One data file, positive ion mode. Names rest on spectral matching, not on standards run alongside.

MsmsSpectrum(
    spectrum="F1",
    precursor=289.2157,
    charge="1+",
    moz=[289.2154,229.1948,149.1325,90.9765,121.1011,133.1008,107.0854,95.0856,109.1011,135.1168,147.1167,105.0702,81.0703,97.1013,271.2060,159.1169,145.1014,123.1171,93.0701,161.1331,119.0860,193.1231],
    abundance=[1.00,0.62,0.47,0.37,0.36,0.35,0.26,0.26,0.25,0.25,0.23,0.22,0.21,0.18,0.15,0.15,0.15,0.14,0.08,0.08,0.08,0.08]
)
Ion formula C19H29O2+; adduct and structure open. Retention time: 4.3 min.
Possible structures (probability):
  Oxandrolone, CC12COC(=O)CC1CCC1C2CCC2(C)C1CCC2(C)O as [M+H-H2O]+, p=0.14
  CC1(C)CCC2=C1CCC1C2CCC2CC(=O)OCC21C as [M+H]+, p=0.09
  something else, p=0.77
Annotated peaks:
  81.0703 C6H9+
  93.0701 C7H9+
  95.0856 C7H11+
  97.1013 C7H13+
  105.0702 C8H9+
  107.0854 C8H11+
  109.1011 C8H13+
  119.0860 C9H11+
  121.1011 C9H13+
  123.1171 C9H15+
  133.1008 C10H13+
  135.1168 C10H15+
  145.1014 C11H13+
  147.1167 C11H15+
  149.1325 C11H17+
  159.1169 C12H15+
  161.1331 C12H17+
  193.1231 C12H17O2+
  229.1948 C17H25+
  271.2060 C19H27O+
  289.2154 C19H29O2+ (precursor)

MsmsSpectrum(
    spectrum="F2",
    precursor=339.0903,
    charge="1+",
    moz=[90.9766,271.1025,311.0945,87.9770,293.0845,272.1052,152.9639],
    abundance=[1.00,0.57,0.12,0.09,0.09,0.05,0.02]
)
No annotation. Retention time: 4.0 min.

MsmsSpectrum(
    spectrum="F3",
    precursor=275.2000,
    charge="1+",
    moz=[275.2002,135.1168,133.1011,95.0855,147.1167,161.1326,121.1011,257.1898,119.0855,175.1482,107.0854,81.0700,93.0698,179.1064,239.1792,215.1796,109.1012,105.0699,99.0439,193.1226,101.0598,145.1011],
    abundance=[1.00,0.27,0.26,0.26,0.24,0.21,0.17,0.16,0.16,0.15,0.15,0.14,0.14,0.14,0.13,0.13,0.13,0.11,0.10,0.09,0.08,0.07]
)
Level 4: C18H27O2+. Retention time: 5.1 min.
Annotated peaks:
  81.0700 C6H9+
  93.0698 C7H9+
  95.0855 C7H11+
  99.0439 C5H7O2+
  101.0598 C5H9O2+
  105.0699 C8H9+
  107.0854 C8H11+
  109.1012 C8H13+
  119.0855 C9H11+
  121.1011 C9H13+
  133.1011 C10H13+
  135.1168 C10H15+
  145.1011 C11H13+
  147.1167 C11H15+
  161.1326 C12H17+
  175.1482 C13H19+
  179.1064 C11H15O2+
  193.1226 C12H17O2+
  215.1796 C16H23+
  239.1792 C18H23+
  257.1898 C18H25O+
  275.2002 C18H27O2+ (precursor)

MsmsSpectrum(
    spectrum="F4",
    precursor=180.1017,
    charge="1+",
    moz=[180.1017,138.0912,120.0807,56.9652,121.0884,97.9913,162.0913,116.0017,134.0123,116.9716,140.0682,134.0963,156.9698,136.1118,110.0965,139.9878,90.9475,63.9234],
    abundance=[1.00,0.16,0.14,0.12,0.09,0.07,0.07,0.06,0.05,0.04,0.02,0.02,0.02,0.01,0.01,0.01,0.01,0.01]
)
Ion formula C10H14NO2+; adduct and structure open. Retention time: 3.4 min.
Annotated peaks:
  110.0965 C7H12N+
  120.0807 C8H10N+
  121.0884 C8H11N+•
  134.0963 C9H12N+
  136.1118 C9H14N+
  138.0912 C8H12NO+
  162.0913 C10H12NO+
  180.1017 C10H14NO2+ (precursor)

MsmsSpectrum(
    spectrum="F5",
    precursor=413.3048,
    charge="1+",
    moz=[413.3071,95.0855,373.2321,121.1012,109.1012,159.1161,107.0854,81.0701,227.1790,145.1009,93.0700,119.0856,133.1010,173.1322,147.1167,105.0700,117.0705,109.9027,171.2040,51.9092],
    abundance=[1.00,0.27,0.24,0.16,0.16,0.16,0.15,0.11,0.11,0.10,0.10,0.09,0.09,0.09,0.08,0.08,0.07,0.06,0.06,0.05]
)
Ion formula C27H41O3+; adduct and structure open. Retention time: 5.0 min.
Possible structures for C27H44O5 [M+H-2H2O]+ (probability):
  CC(CC(=O)OCC=CCO)C1CCC2C3CCC4CC(O)CCC4(C)C3CC(O)C12C, p=0.11
  C=CCOC(=O)CCC(C)C1CCC2C3C(O)CC4CC(O)CCC4(C)C3CC(O)C12C, p=0.04
  something else, p=0.85
Annotated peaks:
  81.0701 C6H9+
  93.0700 C7H9+
  95.0855 C7H11+
  105.0700 C8H9+
  107.0854 C8H11+
  109.1012 C8H13+
  117.0705 C9H9+
  119.0856 C9H11+
  121.1012 C9H13+
  133.1010 C10H13+
  145.1009 C11H13+
  147.1167 C11H15+
  159.1161 C12H15+
  173.1322 C13H17+
  227.1790 C17H23+
  413.3071 C27H41O3+ (precursor)

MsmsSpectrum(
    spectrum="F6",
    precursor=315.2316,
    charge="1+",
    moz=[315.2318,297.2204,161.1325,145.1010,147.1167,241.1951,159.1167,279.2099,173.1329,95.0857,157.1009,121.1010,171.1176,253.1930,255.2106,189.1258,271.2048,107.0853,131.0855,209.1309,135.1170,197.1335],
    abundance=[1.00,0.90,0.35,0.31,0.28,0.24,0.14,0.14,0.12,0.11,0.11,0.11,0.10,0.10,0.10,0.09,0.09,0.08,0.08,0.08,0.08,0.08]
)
Ion formula C21H31O2+; adduct and structure open. Retention time: 4.0 min.
Annotated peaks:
  95.0857 C7H11+
  107.0853 C8H11+
  121.1010 C9H13+
  131.0855 C10H11+
  135.1170 C10H15+
  145.1010 C11H13+
  147.1167 C11H15+
  157.1009 C12H13+
  159.1167 C12H15+
  161.1325 C12H17+
  171.1176 C13H15+
  173.1329 C13H17+
  241.1951 C18H25+
  255.2106 C19H27+
  271.2048 C19H27O+
  279.2099 C21H27+
  297.2204 C21H29O+
  315.2318 C21H31O2+ (precursor)

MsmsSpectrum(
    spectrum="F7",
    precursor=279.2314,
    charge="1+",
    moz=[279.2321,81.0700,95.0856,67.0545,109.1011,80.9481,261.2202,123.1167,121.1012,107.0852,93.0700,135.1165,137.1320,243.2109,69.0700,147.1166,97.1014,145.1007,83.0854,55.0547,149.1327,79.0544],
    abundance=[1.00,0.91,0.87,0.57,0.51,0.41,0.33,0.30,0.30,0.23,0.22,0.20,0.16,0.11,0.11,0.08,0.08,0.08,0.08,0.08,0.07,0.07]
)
Ion formula C18H31O2+; adduct and structure open. Likely class: Fatty Acyls. Retention time: 4.3 min.
Annotated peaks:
  55.0547 C4H7+
  67.0545 C5H7+
  69.0700 C5H9+
  79.0544 C6H7+
  81.0700 C6H9+
  83.0854 C6H11+
  93.0700 C7H9+
  95.0856 C7H11+
  97.1014 C7H13+
  107.0852 C8H11+
  109.1011 C8H13+
  121.1012 C9H13+
  123.1167 C9H15+
  135.1165 C10H15+
  137.1320 C10H17+
  145.1007 C11H13+
  147.1166 C11H15+
  149.1327 C11H17+
  243.2109 C18H27+
  279.2321 C18H31O2+ (precursor)

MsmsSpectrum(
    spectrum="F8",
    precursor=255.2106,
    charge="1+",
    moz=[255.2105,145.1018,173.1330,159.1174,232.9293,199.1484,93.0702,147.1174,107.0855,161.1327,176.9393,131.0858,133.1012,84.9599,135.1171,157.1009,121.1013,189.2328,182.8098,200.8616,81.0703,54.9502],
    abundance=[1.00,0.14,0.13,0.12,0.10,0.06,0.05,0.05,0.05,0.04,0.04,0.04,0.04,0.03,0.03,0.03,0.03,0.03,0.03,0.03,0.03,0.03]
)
Ion formula C19H27+; adduct and structure open. Retention time: 3.8 min.
Possible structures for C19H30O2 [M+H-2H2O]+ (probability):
  CC12C=CCC1C1C(O)CC3CC(O)CCC3(C)C1CC2, p=0.07
  CC12C=CC3C(CCC4CC(O)CCC43C)C1CCC2O, p=0.05
  Cetadiol, CC12CCC3C(CC=C4CC(O)CCC43C)C1CC(O)C2, p=0.03
  something else, p=0.85
Annotated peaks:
  81.0703 C6H9+
  93.0702 C7H9+
  107.0855 C8H11+
  121.1013 C9H13+
  131.0858 C10H11+
  133.1012 C10H13+
  135.1171 C10H15+
  145.1018 C11H13+
  147.1174 C11H15+
  157.1009 C12H13+
  159.1174 C12H15+
  161.1327 C12H17+
  173.1330 C13H17+
  199.1484 C15H19+
  255.2105 C19H27+ (precursor)

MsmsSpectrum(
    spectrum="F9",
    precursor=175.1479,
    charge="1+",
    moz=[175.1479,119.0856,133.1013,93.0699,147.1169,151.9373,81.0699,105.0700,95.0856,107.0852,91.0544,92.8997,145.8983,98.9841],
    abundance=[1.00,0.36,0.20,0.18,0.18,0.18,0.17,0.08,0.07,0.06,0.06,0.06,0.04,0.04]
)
Ion formula C13H19+; adduct and structure open. Retention time: 5.4 min.
Annotated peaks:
  81.0699 C6H9+
  91.0544 C7H7+
  93.0699 C7H9+
  95.0856 C7H11+
  105.0700 C8H9+
  107.0852 C8H11+
  119.0856 C9H11+
  133.1013 C10H13+
  147.1169 C11H15+
  175.1479 C13H19+ (precursor)

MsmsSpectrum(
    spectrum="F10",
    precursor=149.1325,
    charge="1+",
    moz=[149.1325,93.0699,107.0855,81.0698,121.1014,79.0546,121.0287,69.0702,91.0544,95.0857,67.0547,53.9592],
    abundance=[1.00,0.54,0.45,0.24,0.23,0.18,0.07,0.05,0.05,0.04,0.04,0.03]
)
Ion formula C11H17+; adduct and structure open. Retention time: 5.3 min.
Annotated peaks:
  67.0547 C5H7+
  69.0702 C5H9+
  79.0546 C6H7+
  81.0698 C6H9+
  91.0544 C7H7+
  93.0699 C7H9+
  95.0857 C7H11+
  107.0855 C8H11+
  121.1014 C9H13+
  149.1325 C11H17+ (precursor)

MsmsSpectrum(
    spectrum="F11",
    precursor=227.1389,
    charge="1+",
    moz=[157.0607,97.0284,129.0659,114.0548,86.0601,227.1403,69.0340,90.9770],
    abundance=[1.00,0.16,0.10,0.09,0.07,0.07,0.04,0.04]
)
C11H19N2O3+; most likely C11H18N2O3 as [M+H]+. No structure assigned. Retention time: 3.9 min.
Possible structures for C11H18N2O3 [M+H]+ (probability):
  pentobarbital, CCCC(C)C1(CC)C(=O)NC(=O)NC1=O, p=0.30
  5-ethyl-5-pentan-3-yl-1,3-diazinane-2,4,6-trione, CCC(CC)C1(CC)C(=O)NC(=O)NC1=O, p=0.07
  Amobarbital, CCC1(CCC(C)C)C(=O)N=C(O)NC1=O, p=0.04
  5-ethyl-5-(2-methylbutan-2-yl)-1,3-diazinane-2,4,6-trione, CCC(C)(C)C1(CC)C(=O)NC(=O)NC1=O, p=0.03
  something else, p=0.56
Annotated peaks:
  69.0340 C4H5O+
  86.0601 C4H8NO+
  97.0284 C5H5O2+
  114.0548 C5H8NO2+
  129.0659 C5H9N2O2+
  157.0607 C6H9N2O3+
  227.1403 C11H19N2O3+ (precursor)

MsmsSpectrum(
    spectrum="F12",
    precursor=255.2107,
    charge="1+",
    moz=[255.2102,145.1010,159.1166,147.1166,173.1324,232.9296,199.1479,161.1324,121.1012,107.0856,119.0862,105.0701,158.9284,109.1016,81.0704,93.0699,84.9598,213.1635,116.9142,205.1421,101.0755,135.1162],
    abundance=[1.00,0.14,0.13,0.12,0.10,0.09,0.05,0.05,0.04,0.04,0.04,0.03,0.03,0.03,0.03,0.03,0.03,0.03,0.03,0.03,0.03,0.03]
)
Ion formula C19H27+; adduct and structure open. Retention time: 3.5 min.
Possible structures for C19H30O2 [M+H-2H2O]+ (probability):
  CC12C=CCC1C1C(O)CC3CC(O)CCC3(C)C1CC2, p=0.07
  CC12C=CC3C(CCC4CC(O)CCC43C)C1CCC2O, p=0.05
  Cetadiol, CC12CCC3C(CC=C4CC(O)CCC43C)C1CC(O)C2, p=0.03
  something else, p=0.85
Annotated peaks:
  81.0704 C6H9+
  93.0699 C7H9+
  105.0701 C8H9+
  107.0856 C8H11+
  109.1016 C8H13+
  119.0862 C9H11+
  121.1012 C9H13+
  135.1162 C10H15+
  145.1010 C11H13+
  147.1166 C11H15+
  159.1166 C12H15+
  161.1324 C12H17+
  173.1324 C13H17+
  199.1479 C15H19+
  213.1635 C16H21+
  255.2102 C19H27+ (precursor)

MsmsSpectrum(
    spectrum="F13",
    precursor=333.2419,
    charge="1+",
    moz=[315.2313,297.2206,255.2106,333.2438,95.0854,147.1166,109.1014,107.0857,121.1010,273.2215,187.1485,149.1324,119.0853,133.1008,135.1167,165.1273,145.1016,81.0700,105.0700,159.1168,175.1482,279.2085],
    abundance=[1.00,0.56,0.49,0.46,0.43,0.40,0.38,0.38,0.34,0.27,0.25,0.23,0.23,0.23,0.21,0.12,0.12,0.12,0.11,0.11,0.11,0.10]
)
C21H33O3+; most likely C21H32O3 as [M+H]+. No structure assigned. Retention time: 4.8 min.
Possible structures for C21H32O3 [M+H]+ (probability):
  Alfaxalone, CC(=O)C1CCC2C3CCC4CC(O)CCC4(C)C3C(=O)CC12C, p=0.24
  CC(=O)C1CCC2C3CCC4CCC(O)CC4(C)C3C(=O)CC12C, p=0.06
  CC(=O)C1CCC2C3CCC4CCCC(O)C4(C)C3C(=O)CC12C, p=0.05
  CC(=O)C1CCC2C3CCC4CC(O)C(=O)CC4(C)C3CCC12C, p=0.05
  CC(=O)C1CCC2(C)C(CCC3C4CCC(=O)OC4(C)CCC32)C1 (in silico), p=0.03
  something else, p=0.57
Annotated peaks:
  81.0700 C6H9+
  95.0854 C7H11+
  105.0700 C8H9+
  107.0857 C8H11+
  109.1014 C8H13+
  119.0853 C9H11+
  121.1010 C9H13+
  133.1008 C10H13+
  135.1167 C10H15+
  145.1016 C11H13+
  147.1166 C11H15+
  149.1324 C11H17+
  159.1168 C12H15+
  165.1273 C11H17O+
  175.1482 C13H19+
  187.1485 C14H19+
  255.2106 C19H27+
  273.2215 C19H29O+
  297.2206 C21H29O+
  315.2313 C21H31O2+
  333.2438 C21H33O3+ (precursor)

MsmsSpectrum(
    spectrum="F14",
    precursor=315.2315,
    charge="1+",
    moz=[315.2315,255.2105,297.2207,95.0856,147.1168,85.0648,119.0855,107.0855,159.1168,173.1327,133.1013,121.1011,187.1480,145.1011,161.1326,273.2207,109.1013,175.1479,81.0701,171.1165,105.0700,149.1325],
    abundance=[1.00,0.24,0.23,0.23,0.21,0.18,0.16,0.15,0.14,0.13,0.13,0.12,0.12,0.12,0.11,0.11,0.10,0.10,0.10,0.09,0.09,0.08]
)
Ion formula C21H31O2+; adduct and structure open. Retention time: 5.0 min.
Annotated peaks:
  81.0701 C6H9+
  85.0648 C5H9O+
  95.0856 C7H11+
  105.0700 C8H9+
  107.0855 C8H11+
  109.1013 C8H13+
  119.0855 C9H11+
  121.1011 C9H13+
  133.1013 C10H13+
  145.1011 C11H13+
  147.1168 C11H15+
  149.1325 C11H17+
  159.1168 C12H15+
  161.1326 C12H17+
  171.1165 C13H15+
  173.1327 C13H17+
  175.1479 C13H19+
  187.1480 C14H19+
  255.2105 C19H27+
  273.2207 C19H29O+
  297.2207 C21H29O+
  315.2315 C21H31O2+ (precursor)

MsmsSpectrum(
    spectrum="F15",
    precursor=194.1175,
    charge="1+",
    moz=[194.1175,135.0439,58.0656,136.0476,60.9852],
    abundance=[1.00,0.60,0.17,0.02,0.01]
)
C11H16NO2+; most likely C11H15NO2 as [M+H]+. No structure assigned. Retention time: 0.8 min.
Possible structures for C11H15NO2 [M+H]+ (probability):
  1,3-Benzodioxolylbutanamine, CCC(N)Cc1ccc2c(c1)OCO2, p=0.22
  3-[[ethyl(methyl)amino]methyl]benzoic acid, CCN(C)Cc1cccc(C(=O)O)c1, p=0.04
  something else, p=0.74
Annotated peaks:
  58.0656 C3H8N+
  135.0439 C8H7O2+
  194.1175 C11H16NO2+ (precursor)

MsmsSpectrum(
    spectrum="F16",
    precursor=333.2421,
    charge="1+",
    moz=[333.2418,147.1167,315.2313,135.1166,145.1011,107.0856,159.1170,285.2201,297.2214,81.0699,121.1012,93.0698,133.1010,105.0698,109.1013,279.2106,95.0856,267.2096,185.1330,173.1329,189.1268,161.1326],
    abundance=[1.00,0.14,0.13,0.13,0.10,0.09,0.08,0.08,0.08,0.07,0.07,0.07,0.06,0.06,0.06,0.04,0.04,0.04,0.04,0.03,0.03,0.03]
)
Level 3: C21H32O3 | [M+H]+ | Alfaxalone or isomer | CC(=O)C1CCC2C3CCC4CC(O)CCC4(C)C3C(=O)CC12C. Retention time: 4.0 min.
Annotated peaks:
  81.0699 C6H9+
  93.0698 C7H9+
  95.0856 C7H11+
  105.0698 C8H9+
  107.0856 C8H11+
  109.1013 C8H13+
  121.1012 C9H13+
  133.1010 C10H13+
  135.1166 C10H15+
  145.1011 C11H13+
  147.1167 C11H15+
  159.1170 C12H15+
  173.1329 C13H17+
  185.1330 C14H17+
  279.2106 C21H27+
  297.2214 C21H29O+
  315.2313 C21H31O2+
  333.2418 C21H33O3+ (precursor)

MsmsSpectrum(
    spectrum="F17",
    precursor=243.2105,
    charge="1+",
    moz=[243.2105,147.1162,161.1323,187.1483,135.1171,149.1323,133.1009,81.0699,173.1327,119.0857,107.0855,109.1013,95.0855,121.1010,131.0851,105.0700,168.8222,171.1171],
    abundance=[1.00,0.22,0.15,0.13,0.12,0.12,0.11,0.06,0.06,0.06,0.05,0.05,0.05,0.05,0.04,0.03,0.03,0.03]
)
Ion formula C18H27+; adduct and structure open. Retention time: 5.3 min.
Annotated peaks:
  81.0699 C6H9+
  95.0855 C7H11+
  105.0700 C8H9+
  107.0855 C8H11+
  109.1013 C8H13+
  119.0857 C9H11+
  121.1010 C9H13+
  131.0851 C10H11+
  133.1009 C10H13+
  135.1171 C10H15+
  147.1162 C11H15+
  149.1323 C11H17+
  161.1323 C12H17+
  171.1171 C13H15+
  173.1327 C13H17+
  187.1483 C14H19+
  243.2105 C18H27+ (precursor)

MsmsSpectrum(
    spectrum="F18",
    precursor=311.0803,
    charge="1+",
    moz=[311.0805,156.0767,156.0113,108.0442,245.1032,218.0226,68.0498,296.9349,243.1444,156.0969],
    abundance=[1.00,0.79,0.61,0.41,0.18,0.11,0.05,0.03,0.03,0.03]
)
Neutral formula C12H14N4O4S ([M+H]+); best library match Sulfadimethoxine, SMILES COc1nc(NS(=O)(=O)c2ccc(N)cc2)cc(OC)n1. Retention time: 3.8 min.
Annotated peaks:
  108.0442 C6H6NO+
  156.0113 C6H6NO2S+ (piece *S(=O)(=O)c1ccc(N)cc1)
  156.0767 C6H10N3O2+ (piece *Nc1cc(OC)nc(OC)n1)
  218.0226 C6H8N3O4S+ (piece *S(=O)(=O)Nc1cc(OC)nc(OC)n1)
  245.1032 C12H13N4O2+
  311.0805 C12H15N4O4S+ (precursor)

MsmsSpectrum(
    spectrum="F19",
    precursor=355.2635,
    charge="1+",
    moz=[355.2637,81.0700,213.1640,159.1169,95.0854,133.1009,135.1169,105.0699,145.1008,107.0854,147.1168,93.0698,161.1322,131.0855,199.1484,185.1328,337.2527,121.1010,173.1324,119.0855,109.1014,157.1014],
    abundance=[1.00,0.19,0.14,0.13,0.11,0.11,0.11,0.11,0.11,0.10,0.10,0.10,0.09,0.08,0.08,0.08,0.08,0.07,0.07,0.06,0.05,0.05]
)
Ion formula C24H35O2+; adduct and structure open. Likely class: Steroids and steroid derivatives. Retention time: 4.4 min.
Annotated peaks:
  81.0700 C6H9+
  93.0698 C7H9+
  95.0854 C7H11+
  105.0699 C8H9+
  107.0854 C8H11+
  109.1014 C8H13+
  119.0855 C9H11+
  121.1010 C9H13+
  131.0855 C10H11+
  133.1009 C10H13+
  135.1169 C10H15+
  145.1008 C11H13+
  147.1168 C11H15+
  157.1014 C12H13+
  159.1169 C12H15+
  161.1322 C12H17+
  173.1324 C13H17+
  185.1328 C14H17+
  199.1484 C15H19+
  213.1640 C16H21+
  337.2527 C24H33O+
  355.2637 C24H35O2+ (precursor)

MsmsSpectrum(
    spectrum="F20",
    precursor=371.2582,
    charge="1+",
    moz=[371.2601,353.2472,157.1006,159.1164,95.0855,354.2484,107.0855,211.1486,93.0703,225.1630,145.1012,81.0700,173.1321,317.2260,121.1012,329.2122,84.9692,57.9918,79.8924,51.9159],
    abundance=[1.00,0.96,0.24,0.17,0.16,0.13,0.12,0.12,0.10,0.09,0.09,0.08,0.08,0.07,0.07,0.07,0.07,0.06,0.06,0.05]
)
Ion formula C24H35O3+; adduct and structure open. Retention time: 3.9 min.
Annotated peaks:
  81.0700 C6H9+
  93.0703 C7H9+
  95.0855 C7H11+
  107.0855 C8H11+
  121.1012 C9H13+
  145.1012 C11H13+
  157.1006 C12H13+
  159.1164 C12H15+
  173.1321 C13H17+
  211.1486 C16H19+
  225.1630 C17H21+
  317.2260 C24H29+
  353.2472 C24H33O2+
  371.2601 C24H35O3+ (precursor)

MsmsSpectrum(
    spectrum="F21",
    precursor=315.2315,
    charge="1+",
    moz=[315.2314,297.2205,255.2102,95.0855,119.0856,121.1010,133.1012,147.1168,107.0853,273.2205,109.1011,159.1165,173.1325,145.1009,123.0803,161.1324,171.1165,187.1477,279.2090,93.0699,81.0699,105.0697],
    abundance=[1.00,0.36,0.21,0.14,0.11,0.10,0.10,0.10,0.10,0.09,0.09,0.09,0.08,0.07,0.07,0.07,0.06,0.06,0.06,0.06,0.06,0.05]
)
Ion formula C21H31O2+; adduct and structure open. Retention time: 4.8 min.
Annotated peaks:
  81.0699 C6H9+
  93.0699 C7H9+
  95.0855 C7H11+
  105.0697 C8H9+
  107.0853 C8H11+
  109.1011 C8H13+
  119.0856 C9H11+
  121.1010 C9H13+
  123.0803 C8H11O+
  133.1012 C10H13+
  145.1009 C11H13+
  147.1168 C11H15+
  159.1165 C12H15+
  161.1324 C12H17+
  171.1165 C13H15+
  173.1325 C13H17+
  187.1477 C14H19+
  255.2102 C19H27+
  273.2205 C19H29O+
  297.2205 C21H29O+
  315.2314 C21H31O2+ (precursor)

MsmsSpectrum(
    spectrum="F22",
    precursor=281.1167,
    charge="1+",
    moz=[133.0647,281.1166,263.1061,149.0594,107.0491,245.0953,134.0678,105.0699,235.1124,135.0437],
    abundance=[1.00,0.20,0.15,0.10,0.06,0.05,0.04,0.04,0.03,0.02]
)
Ion formula C18H17O3+; adduct and structure open. Retention time: 4.2 min.
Possible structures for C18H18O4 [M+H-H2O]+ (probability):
  Enterolactone, O=C1OCC(Cc2cccc(O)c2)C1Cc1cccc(O)c1, p=0.30
  something else, p=0.70
Annotated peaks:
  107.0491 C7H7O+
  133.0647 C9H9O+
  149.0594 C9H9O2+
  245.0953 C18H13O+
  263.1061 C18H15O2+
  281.1166 C18H17O3+ (precursor)

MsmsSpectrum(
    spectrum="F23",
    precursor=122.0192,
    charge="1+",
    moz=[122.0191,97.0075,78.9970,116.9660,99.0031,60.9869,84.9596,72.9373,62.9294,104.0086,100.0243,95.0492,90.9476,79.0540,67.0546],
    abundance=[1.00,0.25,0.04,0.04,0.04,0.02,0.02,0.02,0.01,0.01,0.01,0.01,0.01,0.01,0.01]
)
Unknown. Retention time: 2.4 min.

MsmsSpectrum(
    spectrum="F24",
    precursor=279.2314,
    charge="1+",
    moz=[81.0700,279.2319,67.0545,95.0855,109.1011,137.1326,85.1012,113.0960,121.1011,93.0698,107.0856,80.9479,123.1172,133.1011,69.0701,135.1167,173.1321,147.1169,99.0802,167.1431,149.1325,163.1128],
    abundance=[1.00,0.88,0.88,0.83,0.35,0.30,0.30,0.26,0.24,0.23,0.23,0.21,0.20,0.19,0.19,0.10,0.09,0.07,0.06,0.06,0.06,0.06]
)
Ion formula C18H31O2+; adduct and structure open. Retention time: 4.6 min.
Annotated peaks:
  67.0545 C5H7+
  69.0701 C5H9+
  81.0700 C6H9+
  85.1012 C6H13+
  93.0698 C7H9+
  95.0855 C7H11+
  99.0802 C6H11O+
  107.0856 C8H11+
  109.1011 C8H13+
  113.0960 C7H13O+
  121.1011 C9H13+
  123.1172 C9H15+
  133.1011 C10H13+
  135.1167 C10H15+
  137.1326 C10H17+
  147.1169 C11H15+
  149.1325 C11H17+
  167.1431 C11H19O+
  279.2319 C18H31O2+ (precursor)

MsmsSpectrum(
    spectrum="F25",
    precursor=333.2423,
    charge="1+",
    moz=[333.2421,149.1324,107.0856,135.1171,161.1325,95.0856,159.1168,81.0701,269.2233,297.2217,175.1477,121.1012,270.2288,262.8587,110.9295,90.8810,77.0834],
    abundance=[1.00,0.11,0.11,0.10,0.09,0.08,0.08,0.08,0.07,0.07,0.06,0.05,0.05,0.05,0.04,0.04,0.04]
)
Ion formula C21H33O3+; adduct and structure open. Retention time: 3.5 min.
Possible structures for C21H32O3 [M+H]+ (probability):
  oxymetholone, CC12CC(=CO)C(=O)CC1CCC1C2CCC2(C)C1CCC2(C)O, p=0.23
  etienic acid methyl ester, COC(=O)C1CCC2C3CC=C4CC(O)CCC4(C)C3CCC12C, p=0.05
  COC(=O)C1(C)CCCC2(C)C1CCC1(C)C(C=O)C(C)=CCC12, p=0.04
  something else, p=0.68
Annotated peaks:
  81.0701 C6H9+
  95.0856 C7H11+
  107.0856 C8H11+
  121.1012 C9H13+
  135.1171 C10H15+
  149.1324 C11H17+
  159.1168 C12H15+
  161.1325 C12H17+
  175.1477 C13H19+
  297.2217 C21H29O+
  333.2421 C21H33O3+ (precursor)

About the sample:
Sample origin: Rattus
Mass spectrometer: Q Exactive
Preparation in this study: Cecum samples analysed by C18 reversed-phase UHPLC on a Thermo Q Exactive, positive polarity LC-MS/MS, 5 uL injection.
Material: cecum
Method: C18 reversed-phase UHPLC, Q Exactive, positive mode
Data set: SEED - Rat Cecum
Tags: SEED, CMI, rat, cecum
